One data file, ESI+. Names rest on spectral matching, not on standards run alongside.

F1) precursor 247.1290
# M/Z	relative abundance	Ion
69.0699	10	C5H9+
70.0288	10	C3H4NO+
85.0397	4	C3H5N2O+
86.0964	100	C5H12N+
88.0393	60	C3H6NO2+
98.0238	5	C4H4NO2+
110.0237	13	C5H4NO2+
113.1073	10	C6H13N2+
132.1019	53	C6H14NO2+
141.1022	22	C7H13N2O+
166.0862	17	C9H12NO2+ (CH7NO3 lost)
183.1130	7	C9H15N2O2+ (CH2O2 + H2O lost)
184.0971	4	C9H14NO3+ (CH5NO2 lost)
187.1077	13	C8H15N2O3+ (C2H4O2 lost)
201.1233	41	C9H17N2O3+ (CH2O2 lost)
212.0916	17	C10H14NO4+ (H2O + NH3 lost)
229.1181	10	C10H17N2O4+ (H2O lost)
247.1287	22	C10H19N2O5+ precursor
Assignment: Neutral formula C10H18N2O5 ([M+H]+); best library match aspartylleucine, SMILES CC(C)CC(NC(=O)C(N)CC(=O)O)C(=O)O. Stereochemistry is not determined. tR 2.3 min.

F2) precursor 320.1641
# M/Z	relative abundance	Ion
55.0545	10	C4H7+
56.0498	23	C3H6N+
61.0108	17	C2H5S+
72.0808	100	C4H10N+
86.0965	21	C5H12N+
104.0529	61	C4H10NS+
110.0964	24	C7H12N+
130.0650	5	C9H8N+
132.0808	12	C9H10N+
144.0808	9	C10H10N+
155.1180	64	C8H15N2O+
159.0919	28	C10H11N2+
173.0929	9	C7H13N2O3+
173.1284	5	C8H17N2O2+
203.1212	71	C9H19N2OS+
221.0950	12	C8H17N2O3S+ (C5H9NO lost)
231.1160	24	C10H19N2O2S+ (C3H7NO2 lost)
303.0976	17
Assignment: C13H26N3O4S+; most likely C13H25N3O4S as [M+H]+. No structure assigned. Likely class: Carboxylic acids and derivatives. Estimated probability 0.98. tR 2.3 min.
Ranked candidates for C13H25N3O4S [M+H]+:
Val-Met-Ala, CSCCC(NC(=O)C(N)C(C)C)C(=O)NC(C)C(=O)O: 44%
not listed: 56%

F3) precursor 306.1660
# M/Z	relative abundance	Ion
60.0446	100	C2H6NO+
74.0601	14	C3H8NO+
84.0443	19	C4H6NO+
86.0964	90	C5H12N+
102.0550	58	C4H8NO2+
129.0661	26	C5H9N2O2+
132.1019	54	C6H14NO2+
147.0763	66	C5H11N2O3+
155.1181	7	C8H15N2O+
159.0915	11	C10H11N2+
173.1288	10	C8H17N2O2+
175.0716	75	C6H11N2O4+
183.1129	7	C9H15N2O2+
201.1226	7	C9H17N2O3+
219.1337	35	C9H19N2O4+ (C3H5NO2 lost)
270.1439	6	C12H20N3O4+ (2 H2O lost)
288.1546	11	C12H22N3O5+ (H2O lost)
306.1649	6	C12H24N3O6+ precursor
Assignment: C12H24N3O6+; most likely C12H23N3O6 as [M+H]+. No structure assigned. Estimated probability 0.99. tR 2.3 min.
Ranked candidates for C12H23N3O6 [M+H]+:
Ser-Ser-Leu, CC(C)CC(NC(=O)C(CO)NC(=O)C(N)CO)C(=O)O: 49%
Ser-Ser-Ile, CCC(C)C(NC(=O)C(CO)NC(=O)C(N)CO)C(=O)O: 10%
not listed: 41%

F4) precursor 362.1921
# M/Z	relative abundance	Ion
69.0699	7	C5H9+
70.0651	9	C4H8N+
74.0601	4
84.0443	14	C4H6NO+
84.0807	3
86.0964	100	C5H12N+
102.0548	11	C4H8NO2+
120.0655	12	C4H10NO3+
130.0494	3
213.0864	7	C9H13N2O4+
215.1389	28	C10H19N2O3+
231.0976	11	C9H15N2O5+
243.1336	33	C11H19N2O4+
249.1088	5	C9H17N2O6+
344.1794	7
362.1897	3	C15H28N3O7+ precursor
Assignment: C15H28N3O7+; most likely C15H27N3O7 as [M+H]+. No structure assigned. Estimated probability 1.00. tR 2.3 min.
Ranked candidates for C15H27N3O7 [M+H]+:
Ile-Glu-Thr, CCC(C)C(N)C(=O)NC(CCC(=O)O)C(=O)NC(C(=O)O)C(C)O: 25%
Leu-Glu-Thr, CC(C)CC(N)C(=O)NC(CCC(=O)O)C(=O)NC(C(=O)O)C(C)O: 5%
not listed: 70%

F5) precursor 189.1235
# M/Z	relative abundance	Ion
86.0964	100	C5H12N+
132.1019	43	C6H14NO2+ (C2H3NO lost)
143.1179	28	C7H15N2O+ (CH2O2 lost)
189.1235	4	C8H17N2O3+ precursor
Assignment: C8H17N2O3+; most likely C8H16N2O3 as [M+H]+. No structure assigned. Estimated probability 0.98. tR 2.4 min.
Ranked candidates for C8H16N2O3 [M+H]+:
Gly-Ile, CCC(C)C(NC(=O)CN)C(=O)O: 16%
Gly-Leu, CC(C)CC(NC(=O)CN)C(=O)O: 12%
not listed: 72%

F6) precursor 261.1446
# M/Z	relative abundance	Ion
56.0498	4	C3H6N+
84.0443	100	C4H6NO+
86.0964	87	C5H12N+
102.0550	18	C4H8NO2+
129.0656	5	C5H9N2O2+
132.1019	52	C6H14NO2+
141.0653	3
144.1215	2
197.1285	55	C10H17N2O2+ (CH2O2 + H2O lost)
225.1230	6	C11H17N2O3+ (2 H2O lost)
243.1336	80	C11H19N2O4+ (H2O lost)
Assignment: C11H21N2O5+; most likely C11H20N2O5 as [M+H]+. No structure assigned. Likely class: Carboxylic acids and derivatives. Estimated probability 0.98. tR 2.4 min.
Ranked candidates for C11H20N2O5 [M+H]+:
glutamylisoleucine, CCC(C)C(NC(=O)C(N)CCC(=O)O)C(=O)O: 43%
Glu-Leu, CC(C)CC(NC(=O)C(N)CCC(=O)O)C(=O)O: 3%
gamma-Glu-Ile, CCC(C)C(NC(=O)CCC(N)C(=O)O)C(=O)O: 3%
not listed: 51%

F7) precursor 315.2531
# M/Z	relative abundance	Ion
55.0546	9	C4H7+
67.0543	9	C5H7+
69.0699	44	C5H9+
79.0542	11	C6H7+
81.0698	27	C6H9+
93.0701	32	C7H9+
95.0855	12	C7H11+
97.0649	17	C6H9O+
97.1013	16	C7H13+
111.1168	12	C8H15+
121.1011	60	C9H13+
139.1118	65	C9H15O+
157.1212	7
185.1162	6
203.1278	100	C10H19O4+
213.1858	6
259.1908	46	C14H27O4+ from *OC(=O)CCCCCCCCC(=O)OCCCC
273.0768	6
Assignment: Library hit: Dibutyl sebacate; C18H34O4; [M+H]+; CCCCOC(=O)CCCCCCCCC(=O)OCCCC. tR 2.4 min.

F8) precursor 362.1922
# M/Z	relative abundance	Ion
69.0699	8	C5H9+
70.0652	5	C4H8N+
72.0808	2
74.0599	6	C3H8NO+
84.0443	12	C4H6NO+
86.0964	100	C5H12N+
102.0549	11	C4H8NO2+
120.0657	11	C4H10NO3+
130.0497	3
213.0870	7	C9H13N2O4+
215.1389	22	C10H19N2O3+
231.0973	12	C9H15N2O5+
243.1335	29	C11H19N2O4+
249.1077	4	C9H17N2O6+
344.1820	5	C15H26N3O6+ (H2O lost)
362.1897	3	C15H28N3O7+ precursor
Assignment: C15H28N3O7+; most likely C15H27N3O7 as [M+H]+. No structure assigned. Likely class: Polypeptides. Estimated probability 1.00. tR 2.4 min.
Ranked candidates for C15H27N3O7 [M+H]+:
Ile-Glu-Thr, CCC(C)C(N)C(=O)NC(CCC(=O)O)C(=O)NC(C(=O)O)C(C)O: 25%
Leu-Glu-Thr, CC(C)CC(N)C(=O)NC(CCC(=O)O)C(=O)NC(C(=O)O)C(C)O: 5%
not listed: 70%

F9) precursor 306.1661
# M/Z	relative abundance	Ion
60.0446	100	C2H6NO+
74.0601	9	C3H8NO+
84.0444	11	C4H6NO+
86.0964	91	C5H12N+
101.0707	6	C4H9N2O+
102.0550	52	C4H8NO2+
129.0659	27	C5H9N2O2+
132.1020	71	C6H14NO2+
147.0764	72	C5H11N2O3+
155.1181	6	C8H15N2O+
173.1285	15	C8H17N2O2+
175.0713	88	C6H11N2O4+
201.1242	7	C9H17N2O3+
219.1343	27	C9H19N2O4+ (C3H5NO2 lost)
229.1177	5	C10H17N2O4+ (C2H7NO2 lost)
288.1546	13	C12H22N3O5+ (H2O lost)
298.2334	5
306.1662	10	C12H24N3O6+ precursor
Assignment: C12H24N3O6+; most likely C12H23N3O6 as [M+H]+. No structure assigned. Likely class: Polypeptides. Estimated probability 1.00. tR 2.4 min.
Ranked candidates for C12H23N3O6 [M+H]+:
Ser-Ser-Leu, CC(C)CC(NC(=O)C(CO)NC(=O)C(N)CO)C(=O)O: 49%
Ser-Ser-Ile, CCC(C)C(NC(=O)C(CO)NC(=O)C(N)CO)C(=O)O: 10%
not listed: 41%

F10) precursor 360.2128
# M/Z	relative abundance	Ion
55.0545	3
69.0700	5	C5H9+
70.0920	2
72.0808	47	C4H10N+
86.0964	100	C5H12N+
119.0982	2
130.0499	4
148.0604	12	C5H10NO4+
167.0402	2
185.1648	40	C10H21N2O+
205.1855	2
213.1596	39	C11H21N2O2+
216.1438	2
247.1279	10	C10H19N2O5+
Assignment: C16H30N3O6+; most likely C16H29N3O6 as [M+H]+. No structure assigned. Likely class: Polypeptides. Estimated probability 0.99. tR 2.4 min.
Ranked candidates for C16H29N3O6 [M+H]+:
Ile-Val-Glu, CCC(C)C(N)C(=O)NC(C(=O)NC(CCC(=O)O)C(=O)O)C(C)C: 48%
Leu-Val-Glu, CC(C)CC(N)C(=O)NC(C(=O)NC(CCC(=O)O)C(=O)O)C(C)C: 6%
Val-Ile-Glu, CCC(C)C(NC(=O)C(N)C(C)C)C(=O)NC(CCC(=O)O)C(=O)O: 4%
not listed: 42%

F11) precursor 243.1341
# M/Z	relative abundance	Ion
84.0443	83	C4H6NO+
86.0964	100	C5H12N+
105.0700	6	C8H9+
129.0661	6	C5H9N2O2+
132.1020	46	C6H14NO2+
141.0654	5	C6H9N2O2+
147.0875	5
187.8439	4
194.8301	4
197.1287	41	C10H17N2O2+ (CH2O2 lost)
200.0347	5
243.1339	21	C11H19N2O4+ precursor
Assignment: The ion is C11H19N2O4+. Estimated probability 1.00. tR 2.4 min.

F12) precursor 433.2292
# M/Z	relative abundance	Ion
57.0702	17	C4H9+
71.0855	12	C5H11+
74.0600	16	C3H8NO+
84.0444	17	C4H6NO+
85.1011	14	C6H13+
86.0964	100	C5H12N+
142.1227	9	C8H16NO+
145.0976	13	C6H13N2O2+
148.0602	30	C5H10NO4+
149.0236	10	C8H5O3+
187.1442	15	C9H19N2O2+
197.1286	25	C10H17N2O2+
201.0866	12	C8H13N2O4+
215.1390	18	C10H19N2O3+
219.0975	59	C8H15N2O5+
268.1660	15	C13H22N3O3+
320.1434	10
433.2285	15	C18H33N4O8+ precursor
Assignment: C18H33N4O8+; most likely C18H32N4O8 as [M+H]+. No structure assigned. Likely class: Polypeptides. Estimated probability 0.99. tR 2.4 min.

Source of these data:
Source: Homo sapiens
Acquired on: Q Exactive
Treatment: after Trikafta
Clinical group: cystic fibrosis
Project: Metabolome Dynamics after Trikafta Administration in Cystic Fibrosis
